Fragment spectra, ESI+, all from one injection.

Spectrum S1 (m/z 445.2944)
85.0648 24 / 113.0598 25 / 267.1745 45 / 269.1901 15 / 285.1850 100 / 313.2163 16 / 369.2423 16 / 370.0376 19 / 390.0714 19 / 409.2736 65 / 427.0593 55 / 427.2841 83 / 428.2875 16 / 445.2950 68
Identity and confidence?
The ion is C27H41O5+. RT 5.5 min.
Assigned peaks: 85.0648 = C5H9O+; 113.0598 = C6H9O2+; 267.1745 = C19H23O+ (C8H18O4 lost); 269.1901 = C19H25O+ (C8H16O4 lost); 285.1850 = C19H25O2+ (C8H16O3 lost); 313.2163 = C21H29O2+ (C6H12O3 lost); 369.2423 = C24H33O3+ (C3H8O2 lost); 409.2736 = C27H37O3+ (2 H2O lost); 427.2841 = C27H39O4+ (H2O lost); 445.2950 = C27H41O5+ precursor

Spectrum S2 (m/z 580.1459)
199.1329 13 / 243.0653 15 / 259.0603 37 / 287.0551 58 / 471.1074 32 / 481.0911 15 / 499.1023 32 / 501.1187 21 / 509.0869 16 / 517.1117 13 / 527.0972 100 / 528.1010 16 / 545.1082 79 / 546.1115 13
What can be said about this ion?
Ion C29H26NO12+, likely [M+NH4]+ of C29H22O12; structure open. RT 5.6 min.
Assigned peaks: 243.0653 = C14H11O4+; 259.0603 = C14H11O5+; 287.0551 = C15H11O6+; 471.1074 = C27H19O8+ (C2H7NO4 lost); 481.0911 = C28H17O8+ (CH9NO4 lost); 499.1023 = C28H19O9+ (CH7NO3 lost); 501.1187 = C28H21O9+ (CH5NO3 lost); 509.0869 = C29H17O9+ (H9NO3 lost); 517.1117 = C28H21O10+ (CH5NO2 lost); 527.0972 = C29H19O10+ (2 H2O + NH3 lost); 545.1082 = C29H21O11+ (H2O + NH3 lost)

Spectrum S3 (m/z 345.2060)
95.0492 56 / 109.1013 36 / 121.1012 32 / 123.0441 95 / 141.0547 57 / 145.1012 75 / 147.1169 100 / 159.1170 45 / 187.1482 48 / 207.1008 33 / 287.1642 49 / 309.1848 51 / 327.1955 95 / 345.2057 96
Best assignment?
The ion is C21H29O4+. RT 5.7 min.
Assigned peaks: 95.0492 = C6H7O+; 109.1013 = C8H13+; 121.1012 = C9H13+; 123.0441 = C7H7O2+; 141.0547 = C7H9O3+; 145.1012 = C11H13+; 147.1169 = C11H15+ (C10H14O4 lost); 159.1170 = C12H15+ (C9H14O4 lost); 187.1482 = C14H19+ (C7H10O4 lost); 207.1008 = C12H15O3+ (C9H14O lost); 287.1642 = C18H23O3+ (C3H6O lost); 309.1848 = C21H25O2+ (2 H2O lost); 327.1955 = C21H27O3+ (H2O lost); 345.2057 = C21H29O4+ precursor

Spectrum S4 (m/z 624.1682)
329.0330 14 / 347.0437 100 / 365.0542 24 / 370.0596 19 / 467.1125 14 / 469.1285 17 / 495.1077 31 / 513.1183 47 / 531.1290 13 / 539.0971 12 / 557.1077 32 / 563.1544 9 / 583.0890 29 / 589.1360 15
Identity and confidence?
Not annotated. RT 5.4 min.

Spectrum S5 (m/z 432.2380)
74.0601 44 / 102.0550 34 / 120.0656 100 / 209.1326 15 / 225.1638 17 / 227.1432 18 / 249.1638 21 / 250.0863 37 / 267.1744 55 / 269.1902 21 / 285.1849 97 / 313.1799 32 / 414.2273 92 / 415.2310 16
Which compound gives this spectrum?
Ion C24H34NO6+, likely [M+H]+ of C24H33NO6; structure open. RT 5.5 min.
Assigned peaks: 74.0601 = C3H8NO+; 102.0550 = C4H8NO2+; 120.0656 = C4H10NO3+; 209.1326 = C16H17+; 225.1638 = C17H21+; 227.1432 = C16H19O+; 249.1638 = C19H21+ (C5H13NO6 lost); 267.1744 = C19H23O+ (C5H11NO5 lost); 269.1902 = C19H25O+ (C5H9NO5 lost); 285.1849 = C19H25O2+ (C5H9NO4 lost); 313.1799 = C20H25O3+ (C4H9NO3 lost); 414.2273 = C24H32NO5+ (H2O lost)

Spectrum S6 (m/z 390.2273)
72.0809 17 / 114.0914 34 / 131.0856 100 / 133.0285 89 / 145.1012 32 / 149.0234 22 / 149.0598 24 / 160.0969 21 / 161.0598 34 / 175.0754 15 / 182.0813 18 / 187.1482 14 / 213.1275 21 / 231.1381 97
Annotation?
The ion is C22H32NO5+. Class: Naphthofurans. RT 5.5 min.
Assigned peaks: 72.0809 = C4H10N+; 114.0914 = C6H12NO+; 131.0856 = C10H11+; 133.0285 = C8H5O2+; 145.1012 = C11H13+; 149.0234 = C8H5O3+; 149.0598 = C9H9O2+; 160.0969 = C7H14NO3+; 161.0598 = C10H9O2+; 175.0754 = C11H11O2+; 182.0813 = C9H12NO3+; 187.1482 = C14H19+; 213.1275 = C15H17O+ (C7H15NO4 lost); 231.1381 = C15H19O2+ (C7H13NO3 lost)

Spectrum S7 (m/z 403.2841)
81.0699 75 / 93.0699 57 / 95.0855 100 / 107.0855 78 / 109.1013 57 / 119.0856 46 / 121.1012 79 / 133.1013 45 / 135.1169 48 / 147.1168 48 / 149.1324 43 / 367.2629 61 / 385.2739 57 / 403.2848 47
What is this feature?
Level 3: C25H38O4 | [M+H]+ | terpestacin or isomer | CC1=CCC2(C)C(=O)C(O)=C(C(C)CO)C2CC=C(C)C(O)CCC(C)=CCC1 Alternative with the same formula: CC1=CCC2(C)C(=O)C(=O)C(=C(C)CO)C2CCC(C)C(O)CCC(C)=CCC1. Belongs to Organic oxygen compounds / Organooxygen compounds. RT 5.6 min.
Assigned peaks: 95.0855 = C7H11+; 107.0855 = C8H11+; 109.1013 = C8H13+; 119.0856 = C9H11+; 121.1012 = C9H13+; 133.1013 = C10H13+; 135.1169 = C10H15+; 147.1168 = C11H15+; 149.1324 = C11H17+; 367.2629 = C25H35O2+ (2 H2O lost); 385.2739 = C25H37O3+ (H2O lost); 403.2848 = C25H39O4+ precursor

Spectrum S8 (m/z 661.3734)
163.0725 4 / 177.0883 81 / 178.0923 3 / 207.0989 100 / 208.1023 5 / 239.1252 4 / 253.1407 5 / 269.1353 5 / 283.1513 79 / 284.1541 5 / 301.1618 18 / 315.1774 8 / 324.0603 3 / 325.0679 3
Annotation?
Not annotated. RT 5.5 min.

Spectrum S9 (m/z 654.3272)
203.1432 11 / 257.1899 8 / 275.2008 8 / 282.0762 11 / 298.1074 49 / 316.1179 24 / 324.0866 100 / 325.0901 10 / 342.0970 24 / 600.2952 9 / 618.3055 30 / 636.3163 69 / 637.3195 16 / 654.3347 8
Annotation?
Ion C36H48NO10+, likely [M+H]+ of C36H47NO10; structure open. Class: Naphthalenes. RT 5.5 min.
Assigned peaks: 203.1432 = C14H19O+; 257.1899 = C18H25O+; 275.2008 = C18H27O2+; 282.0762 = C16H12NO4+; 298.1074 = C17H16NO4+; 316.1179 = C17H18NO5+; 324.0866 = C18H14NO5+; 342.0970 = C18H16NO6+; 600.2952 = C36H42NO7+ (3 H2O lost); 618.3055 = C36H44NO8+ (2 H2O lost); 636.3163 = C36H46NO9+ (H2O lost); 654.3347 = C36H48NO10+ precursor

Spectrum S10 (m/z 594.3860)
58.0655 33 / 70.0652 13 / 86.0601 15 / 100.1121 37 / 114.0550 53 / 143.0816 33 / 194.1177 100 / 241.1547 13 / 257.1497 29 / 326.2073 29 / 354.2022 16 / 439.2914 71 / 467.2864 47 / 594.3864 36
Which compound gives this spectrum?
Ion C30H52N5O7+, likely [M+H]+ of C30H51N5O7; structure open. Class: Peptidomimetics. RT 5.7 min.
Assigned peaks: 58.0655 = C3H8N+; 70.0652 = C4H8N+; 86.0601 = C4H8NO+; 100.1121 = C6H14N+; 114.0550 = C5H8NO2+; 143.0816 = C6H11N2O2+; 194.1177 = C11H16NO2+; 241.1547 = C12H21N2O3+; 257.1497 = C12H21N2O4+; 326.2073 = C16H28N3O4+; 354.2022 = C17H28N3O5+; 439.2914 = C22H39N4O5+ (C8H13NO2 lost); 467.2864 = C23H39N4O6+ (C7H13NO lost); 594.3864 = C30H52N5O7+ precursor

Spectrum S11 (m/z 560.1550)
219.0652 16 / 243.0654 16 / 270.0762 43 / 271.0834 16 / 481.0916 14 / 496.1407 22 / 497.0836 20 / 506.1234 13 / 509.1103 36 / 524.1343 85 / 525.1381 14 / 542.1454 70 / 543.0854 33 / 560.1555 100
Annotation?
The ion is C30H26NO10+. Class: Benzoxazines. RT 5.4 min.
Assigned peaks: 219.0652 = C12H11O4+; 243.0654 = C14H11O4+; 270.0762 = C15H12NO4+; 271.0834 = C15H13NO4+•; 481.0916 = C28H17O8+ (C2H9NO2 lost); 496.1407 = C29H22NO7+ (CH2O2 + H2O lost); 506.1234 = C30H20NO7+ (3 H2O lost); 509.1103 = C29H19NO8+•; 524.1343 = C30H22NO8+ (2 H2O lost); 542.1454 = C30H24NO9+ (H2O lost); 560.1555 = C30H26NO10+ precursor

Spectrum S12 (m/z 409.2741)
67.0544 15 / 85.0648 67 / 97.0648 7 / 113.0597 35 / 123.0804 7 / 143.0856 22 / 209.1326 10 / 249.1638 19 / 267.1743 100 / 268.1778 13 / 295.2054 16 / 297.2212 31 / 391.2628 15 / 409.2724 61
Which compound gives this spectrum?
Best ion formula, uncertain: C27H37O3+. RT 5.6 min.
Assigned peaks: 67.0544 = C5H7+; 85.0648 = C5H9O+; 97.0648 = C6H9O+; 113.0597 = C6H9O2+; 123.0804 = C8H11O+; 143.0856 = C11H11+; 209.1326 = C16H17+; 249.1638 = C19H21+ (C8H16O3 lost); 267.1743 = C19H23O+ (C8H14O2 lost); 295.2054 = C21H27O+ (C6H10O2 lost); 297.2212 = C21H29O+ (C6H8O2 lost); 391.2628 = C27H35O2+ (H2O lost); 409.2724 = C27H37O3+ precursor

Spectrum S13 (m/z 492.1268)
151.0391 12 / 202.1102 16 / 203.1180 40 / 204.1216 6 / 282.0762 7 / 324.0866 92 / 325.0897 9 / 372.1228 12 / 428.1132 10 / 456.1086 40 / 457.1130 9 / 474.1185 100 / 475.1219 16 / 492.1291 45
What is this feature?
Unknown. RT 5.5 min.

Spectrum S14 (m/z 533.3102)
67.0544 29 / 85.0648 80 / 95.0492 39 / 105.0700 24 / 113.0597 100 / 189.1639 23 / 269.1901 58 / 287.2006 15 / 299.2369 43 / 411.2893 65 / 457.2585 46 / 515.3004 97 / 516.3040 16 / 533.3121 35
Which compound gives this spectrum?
The ion is C30H45O8+. RT 5.4 min.
Assigned peaks: 67.0544 = C5H7+; 85.0648 = C5H9O+; 95.0492 = C6H7O+; 105.0700 = C8H9+; 113.0597 = C6H9O2+; 189.1639 = C14H21+; 269.1901 = C19H25O+; 287.2006 = C19H27O2+; 299.2369 = C21H31O+; 411.2893 = C27H39O3+ (C3H6O5 lost); 457.2585 = C27H37O6+ (C3H8O2 lost); 515.3004 = C30H43O7+ (H2O lost); 533.3121 = C30H45O8+ precursor

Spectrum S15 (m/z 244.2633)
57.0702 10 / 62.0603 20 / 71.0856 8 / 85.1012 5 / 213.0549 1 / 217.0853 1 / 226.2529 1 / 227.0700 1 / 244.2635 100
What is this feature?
Ion C15H34NO+, likely [M+H]+ of C15H33NO; structure open. RT 5.5 min.
Assigned peaks: 57.0702 = C4H9+ (C11H25NO lost); 62.0603 = C2H8NO+ (C13H26 lost); 71.0856 = C5H11+ (C10H23NO lost); 85.1012 = C6H13+ (C9H21NO lost); 244.2635 = C15H34NO+ precursor
Possible structures for C15H33NO [M+H]+ (probability): 16% 2-(tridecan-2-ylamino)ethanol, CCCCCCCCCCCC(C)NCCO; 84% something else

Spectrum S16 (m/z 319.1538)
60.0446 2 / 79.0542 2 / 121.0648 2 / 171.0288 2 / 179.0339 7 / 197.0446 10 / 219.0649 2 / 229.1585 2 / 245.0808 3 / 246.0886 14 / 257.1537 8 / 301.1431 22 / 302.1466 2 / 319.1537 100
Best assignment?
Ion C18H23O5+, likely [M+H]+ of C18H22O5; structure open. RT 5.6 min.
Assigned peaks: 79.0542 = C6H7+; 121.0648 = C8H9O+ (C10H14O4 lost); 171.0288 = C7H7O5+ (C11H16 lost); 179.0339 = C9H7O4+ (C9H16O lost); 197.0446 = C9H9O5+ (C9H14 lost); 219.0649 = C12H11O4+ (C6H12O lost); 229.1585 = C16H21O+ (C2H2O4 lost); 245.0808 = C14H13O4+ (C4H10O lost); 246.0886 = C14H14O4+•; 257.1537 = C17H21O2+ (CH2O3 lost); 301.1431 = C18H21O4+ (H2O lost); 319.1537 = C18H23O5+ precursor

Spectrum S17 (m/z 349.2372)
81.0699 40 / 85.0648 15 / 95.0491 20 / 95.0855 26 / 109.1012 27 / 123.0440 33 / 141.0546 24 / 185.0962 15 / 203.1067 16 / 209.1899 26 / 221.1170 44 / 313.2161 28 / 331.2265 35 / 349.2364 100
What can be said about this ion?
The ion is C21H33O4+. Class: Prenol lipids. RT 5.5 min.
Assigned peaks: 81.0699 = C6H9+; 85.0648 = C5H9O+; 95.0491 = C6H7O+; 95.0855 = C7H11+; 109.1012 = C8H13+; 123.0440 = C7H7O2+; 141.0546 = C7H9O3+; 185.0962 = C13H13O+ (C8H20O3 lost); 203.1067 = C13H15O2+ (C8H18O2 lost); 209.1899 = C14H25O+ (C7H8O3 lost); 221.1170 = C13H17O3+ (C8H16O lost); 313.2161 = C21H29O2+ (2 H2O lost); 331.2265 = C21H31O3+ (H2O lost); 349.2364 = C21H33O4+ precursor

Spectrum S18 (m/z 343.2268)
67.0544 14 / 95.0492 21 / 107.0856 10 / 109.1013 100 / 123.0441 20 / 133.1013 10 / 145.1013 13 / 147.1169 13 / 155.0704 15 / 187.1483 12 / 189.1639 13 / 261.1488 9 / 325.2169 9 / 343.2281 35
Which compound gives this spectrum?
The ion is C22H31O3+. Class: Prenol lipids. RT 5.6 min.
Assigned peaks: 67.0544 = C5H7+; 95.0492 = C6H7O+; 107.0856 = C8H11+; 109.1013 = C8H13+; 123.0441 = C7H7O2+; 133.1013 = C10H13+; 145.1013 = C11H13+ (C11H18O3 lost); 147.1169 = C11H15+ (C11H16O3 lost); 155.0704 = C8H11O3+ (C14H20 lost); 187.1483 = C14H19+ (C8H12O3 lost); 189.1639 = C14H21+ (C8H10O3 lost); 261.1488 = C16H21O3+ (C6H10 lost); 325.2169 = C22H29O2+ (H2O lost); 343.2281 = C22H31O3+ precursor

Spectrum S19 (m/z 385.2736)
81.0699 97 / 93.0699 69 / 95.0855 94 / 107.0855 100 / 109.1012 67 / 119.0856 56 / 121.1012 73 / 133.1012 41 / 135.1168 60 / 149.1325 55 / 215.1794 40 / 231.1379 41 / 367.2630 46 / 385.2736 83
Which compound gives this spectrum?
The ion is C25H37O3+. Class: Prenol lipids. RT 5.6 min.
Assigned peaks: 81.0699 = C6H9+; 93.0699 = C7H9+; 95.0855 = C7H11+; 107.0855 = C8H11+; 109.1012 = C8H13+; 119.0856 = C9H11+; 121.1012 = C9H13+; 133.1012 = C10H13+; 135.1168 = C10H15+; 149.1325 = C11H17+; 215.1794 = C16H23+ (C9H14O3 lost); 231.1379 = C15H19O2+ (C10H18O lost); 367.2630 = C25H35O2+ (H2O lost); 385.2736 = C25H37O3+ precursor

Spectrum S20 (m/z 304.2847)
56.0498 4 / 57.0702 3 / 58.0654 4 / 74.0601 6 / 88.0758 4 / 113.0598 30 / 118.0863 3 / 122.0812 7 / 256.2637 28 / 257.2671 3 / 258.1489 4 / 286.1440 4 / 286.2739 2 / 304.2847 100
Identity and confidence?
The ion is C17H38NO3+. Class: Organonitrogen compounds. RT 5.7 min.
Assigned peaks: 56.0498 = C3H6N+; 57.0702 = C4H9+; 58.0654 = C3H8N+; 74.0601 = C3H8NO+; 88.0758 = C4H10NO+; 113.0598 = C6H9O2+ (C11H29NO lost); 118.0863 = C5H12NO2+ (C12H26O lost); 122.0812 = C4H12NO3+ (C13H26 lost); 256.2637 = C16H34NO+ (CH4O2 lost); 286.2739 = C17H36NO2+ (H2O lost); 304.2847 = C17H38NO3+ precursor

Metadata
Sample origin: Alternaria
Instrument: Q Exactive
Preparation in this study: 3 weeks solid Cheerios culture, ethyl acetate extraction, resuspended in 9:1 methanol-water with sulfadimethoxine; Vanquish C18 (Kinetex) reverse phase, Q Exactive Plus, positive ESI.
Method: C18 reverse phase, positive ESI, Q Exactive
Extract: ethyl acetate
Material: fungal culture extract
Time: 3 weeks
Title: Chemical and Genetic Fungal Diversity
